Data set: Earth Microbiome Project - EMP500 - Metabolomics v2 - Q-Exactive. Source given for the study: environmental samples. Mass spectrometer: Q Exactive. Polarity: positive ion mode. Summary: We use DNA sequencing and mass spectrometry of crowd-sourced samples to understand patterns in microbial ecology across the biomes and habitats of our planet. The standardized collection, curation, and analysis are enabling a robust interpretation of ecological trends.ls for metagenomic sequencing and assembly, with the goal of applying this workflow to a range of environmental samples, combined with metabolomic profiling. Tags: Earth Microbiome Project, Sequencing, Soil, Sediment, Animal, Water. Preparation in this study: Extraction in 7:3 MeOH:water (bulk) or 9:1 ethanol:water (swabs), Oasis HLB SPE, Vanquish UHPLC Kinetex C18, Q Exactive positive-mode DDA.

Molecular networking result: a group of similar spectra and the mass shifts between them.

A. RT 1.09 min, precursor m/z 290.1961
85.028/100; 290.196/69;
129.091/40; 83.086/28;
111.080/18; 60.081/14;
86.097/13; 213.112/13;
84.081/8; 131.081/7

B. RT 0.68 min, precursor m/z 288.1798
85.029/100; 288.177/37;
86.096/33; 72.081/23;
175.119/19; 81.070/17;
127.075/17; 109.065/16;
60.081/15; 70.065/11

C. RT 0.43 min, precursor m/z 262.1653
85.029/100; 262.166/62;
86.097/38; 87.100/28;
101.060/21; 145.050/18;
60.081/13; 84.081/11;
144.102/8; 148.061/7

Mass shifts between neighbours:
A - B: 2.016 (+H2)
B - C: 26.015 (+C2H2)

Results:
B: acylcarnitine; CAR 7:1;O; C14H25NO5; [M+H]+.
A: Level 3: CAR 7:0;O | C14H27NO5 | [M+H]+.
C: acylcarnitine; CAR 5:0;O; C12H23NO5; [M+H]+. Only the carbons, unsaturation and extra oxygens of the chain are known.
